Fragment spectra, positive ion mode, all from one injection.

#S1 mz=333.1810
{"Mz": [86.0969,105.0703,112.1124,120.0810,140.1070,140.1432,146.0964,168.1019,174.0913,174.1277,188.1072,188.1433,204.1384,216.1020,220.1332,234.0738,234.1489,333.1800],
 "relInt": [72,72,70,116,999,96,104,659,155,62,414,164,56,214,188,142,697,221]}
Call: Ion C18H25N2O4+, likely [M+H]+ of C18H24N2O4; structure open. RT = 4.6 min.
Peak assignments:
- 86.0969: C5H12N+
- 105.0703: C8H9+
- 112.1124: C7H14N+
- 120.0810: C8H10N+
- 140.1070: C8H14NO+
- 140.1432: C9H18N+
- 146.0964: C10H12N+
- 168.1019: C9H14NO2+
- 174.0913: C11H12NO+
- 174.1277: C12H16N+
- 188.1072: C12H14NO+
- 188.1433: C13H18N+
- 204.1384: C13H18NO+
- 216.1020: C13H14NO2+
- 220.1332: C13H18NO2+
- 234.1489: C14H20NO2+ (loss of C4H5NO2)
- 333.1800: C18H25N2O4+ (precursor)

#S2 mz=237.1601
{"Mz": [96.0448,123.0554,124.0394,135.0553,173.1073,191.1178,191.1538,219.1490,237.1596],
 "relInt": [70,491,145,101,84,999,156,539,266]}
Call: The ion is C13H21N2O2+. RT = 4.9 min.
Peak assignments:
- 96.0448: C5H6NO+
- 123.0554: C6H7N2O+
- 124.0394: C6H6NO2+
- 135.0553: C7H7N2O+
- 173.1073: C11H13N2+ (loss of C2H8O2)
- 191.1178: C11H15N2O+ (loss of C2H6O)
- 191.1538: C12H19N2+ (loss of CH2O2)
- 219.1490: C13H19N2O+ (loss of H2O)
- 237.1596: C13H21N2O2+ (precursor)

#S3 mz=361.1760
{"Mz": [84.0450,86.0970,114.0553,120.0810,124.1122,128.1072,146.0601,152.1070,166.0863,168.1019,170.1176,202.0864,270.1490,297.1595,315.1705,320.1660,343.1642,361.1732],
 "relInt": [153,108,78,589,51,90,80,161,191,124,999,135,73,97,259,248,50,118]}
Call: Ion C19H25N2O5+, likely [M+H]+ of C19H24N2O5; structure open. RT = 4.8 min.
Peak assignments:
- 84.0450: C4H6NO+
- 86.0970: C5H12N+
- 114.0553: C5H8NO2+
- 120.0810: C8H10N+
- 124.1122: C8H14N+
- 128.1072: C7H14NO+
- 146.0601: C9H8NO+
- 152.1070: C9H14NO+
- 166.0863: C9H12NO2+
- 168.1019: C9H14NO2+
- 170.1176: C9H16NO2+
- 202.0864: C12H12NO2+
- 270.1490: C17H20NO2+ (loss of C2H5NO3)
- 297.1595: C18H21N2O2+ (loss of CH2O2 + H2O)
- 315.1705: C18H23N2O3+ (loss of CH2O2)
- 343.1642: C19H23N2O4+ (loss of H2O)
- 361.1732: C19H25N2O5+ (precursor)

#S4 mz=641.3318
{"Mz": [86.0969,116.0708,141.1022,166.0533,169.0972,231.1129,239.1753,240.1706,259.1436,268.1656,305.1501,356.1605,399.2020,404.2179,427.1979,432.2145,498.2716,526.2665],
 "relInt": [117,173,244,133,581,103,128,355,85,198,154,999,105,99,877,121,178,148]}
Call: Ion C32H45N6O8+, likely [M+H]+ of C32H44N6O8; structure open. RT = 4.2 min.
Peak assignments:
- 86.0969: C5H12N+
- 116.0708: C5H10NO2+
- 141.1022: C7H13N2O+
- 166.0533: C11H6N2+•
- 169.0972: C8H13N2O2+
- 231.1129: C13H15N2O2+
- 239.1753: C13H23N2O2+
- 240.1706: C12H22N3O2+
- 259.1436: C15H19N2O2+
- 268.1656: C13H22N3O3+
- 356.1605: C19H22N3O4+
- 404.2179: C21H30N3O5+
- 427.1979: C22H27N4O5+
- 498.2716: C26H36N5O5+
- 526.2665: C27H36N5O6+

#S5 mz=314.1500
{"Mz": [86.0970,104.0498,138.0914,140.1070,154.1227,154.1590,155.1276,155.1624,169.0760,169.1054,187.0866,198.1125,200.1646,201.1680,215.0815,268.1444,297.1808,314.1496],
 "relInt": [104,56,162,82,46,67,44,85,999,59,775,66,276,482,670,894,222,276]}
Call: Ion C17H20N3O3+, likely [M+H]+ of C17H19N3O3; structure open. RT = 4.8 min.
Peak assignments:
- 86.0970: C5H12N+
- 104.0498: C7H6N+
- 138.0914: C8H12NO+
- 140.1070: C8H14NO+
- 154.1227: C9H16NO+
- 169.0760: C11H9N2+
- 187.0866: C11H11N2O+
- 198.1125: C10H16NO3+
- 215.0815: C12H11N2O2+ (loss of C5H9NO)
- 268.1444: C16H18N3O+ (loss of CH2O2)
- 314.1496: C17H20N3O3+ (precursor)

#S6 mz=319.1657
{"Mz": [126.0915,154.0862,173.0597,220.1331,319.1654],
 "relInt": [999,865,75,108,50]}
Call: Ion C17H23N2O4+, likely [M+H]+ of C17H22N2O4; structure open. Class: Carboxylic acids and derivatives. RT = 4.3 min.
Peak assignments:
- 126.0915: C7H12NO+
- 154.0862: C8H12NO2+
- 173.0597: C11H9O2+
- 220.1331: C13H18NO2+ (loss of C4H5NO2)
- 319.1654: C17H23N2O4+ (precursor)

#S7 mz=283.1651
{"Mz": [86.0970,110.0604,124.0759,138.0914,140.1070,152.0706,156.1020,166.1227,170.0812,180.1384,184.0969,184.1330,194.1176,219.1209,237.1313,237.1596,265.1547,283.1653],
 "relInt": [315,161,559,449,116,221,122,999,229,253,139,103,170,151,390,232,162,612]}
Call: The ion is C14H23N2O4+. Class: Carboxylic acids and derivatives. RT = 4.4 min.
Peak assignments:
- 86.0970: C5H12N+
- 110.0604: C6H8NO+
- 124.0759: C7H10NO+
- 138.0914: C8H12NO+
- 140.1070: C8H14NO+
- 152.0706: C8H10NO2+
- 156.1020: C8H14NO2+
- 166.1227: C10H16NO+
- 170.0812: C8H12NO3+
- 180.1384: C11H18NO+
- 184.0969: C9H14NO3+ (loss of C5H9NO)
- 184.1330: C10H18NO2+ (loss of C4H5NO2)
- 194.1176: C11H16NO2+ (loss of C3H7NO2)
- 237.1596: C13H21N2O2+ (loss of CH2O2)
- 265.1547: C14H21N2O3+ (loss of H2O)
- 283.1653: C14H23N2O4+ (precursor)

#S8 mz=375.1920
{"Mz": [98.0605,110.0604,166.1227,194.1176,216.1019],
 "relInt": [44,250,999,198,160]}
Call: Ion C20H27N2O5+, likely [M+H]+ of C20H26N2O5; structure open. RT = 4.6 min.
Peak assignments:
- 98.0605: C5H8NO+
- 110.0604: C6H8NO+
- 166.1227: C10H16NO+
- 194.1176: C11H16NO2+
- 216.1019: C13H14NO2+

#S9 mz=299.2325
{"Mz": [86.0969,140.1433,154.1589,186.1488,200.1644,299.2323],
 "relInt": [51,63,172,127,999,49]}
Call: Tentative composition C16H31N2O3+. RT = 4.6 min.
Peak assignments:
- 86.0969: C5H12N+
- 140.1433: C9H18N+
- 154.1589: C10H20N+
- 186.1488: C10H20NO2+
- 200.1644: C11H22NO2+ (loss of C5H9NO)
- 299.2323: C16H31N2O3+ (precursor)

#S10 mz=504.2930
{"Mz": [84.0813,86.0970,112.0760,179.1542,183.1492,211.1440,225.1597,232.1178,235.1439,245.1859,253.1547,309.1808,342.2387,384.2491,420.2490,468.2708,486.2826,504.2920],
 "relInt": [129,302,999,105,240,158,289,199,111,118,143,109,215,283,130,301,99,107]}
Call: Ion C23H42N3O9+, likely [M+H]+ of C23H41N3O9; structure open. RT = 4.2 min.
Peak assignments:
- 84.0813: C5H10N+
- 86.0970: C5H12N+
- 112.0760: C6H10NO+
- 179.1542: C11H19N2+
- 183.1492: C10H19N2O+
- 211.1440: C11H19N2O2+
- 225.1597: C12H21N2O2+
- 232.1178: C10H18NO5+
- 235.1439: C13H19N2O2+
- 245.1859: C12H25N2O3+
- 253.1547: C13H21N2O3+
- 309.1808: C16H25N2O4+
- 342.2387: C17H32N3O4+
- 384.2491: C19H34N3O5+
- 420.2490: C22H34N3O5+ (loss of CH8O4)
- 468.2708: C23H38N3O7+ (loss of 2 H2O)
- 486.2826: C23H40N3O8+ (loss of H2O)
- 504.2920: C23H42N3O9+ (precursor)

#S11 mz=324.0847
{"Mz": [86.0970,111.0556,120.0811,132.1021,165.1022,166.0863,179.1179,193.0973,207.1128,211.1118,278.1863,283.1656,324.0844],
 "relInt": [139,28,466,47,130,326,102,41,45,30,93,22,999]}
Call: The ion is C16H15NNaO5+. Another ion of the same compound would help confirm this. RT = 4.5 min.
Peak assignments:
- 120.0811: C8H10N+
- 166.0863: C9H12NO2+
- 211.1118: C15H15O+
- 324.0844: C16H15NNaO5+ (precursor)

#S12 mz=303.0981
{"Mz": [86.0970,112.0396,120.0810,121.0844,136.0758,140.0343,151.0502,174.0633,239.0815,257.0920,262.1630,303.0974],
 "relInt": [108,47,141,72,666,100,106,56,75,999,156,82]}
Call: Ion C15H15N2O5+, likely [M+H]+ of C15H14N2O5; structure open. Class: Carboxylic acids and derivatives. RT = 4.6 min.
Structure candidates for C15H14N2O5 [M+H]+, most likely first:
- O=C(NC(Cc1ccc(O)cc1)C(=O)O)c1ncccc1O (34%)
- O=C(NC(Cc1ccc(O)cc1)C(=O)O)c1cccnc1O (in silico) (7%)
- not listed (59%)
Peak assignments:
- 112.0396: C5H6NO2+
- 120.0810: C8H10N+
- 136.0758: C8H10NO+
- 140.0343: C6H6NO3+
- 151.0502: C7H7N2O2+
- 239.0815: C14H11N2O2+ (loss of CH2O2 + H2O)
- 257.0920: C14H13N2O3+ (loss of CH2O2)
- 303.0974: C15H15N2O5+ (precursor)

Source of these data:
MS platform: Q Exactive
Run type: medium control
Extract: PPL SPE, not acidified
Medium: iron-free medium
Title: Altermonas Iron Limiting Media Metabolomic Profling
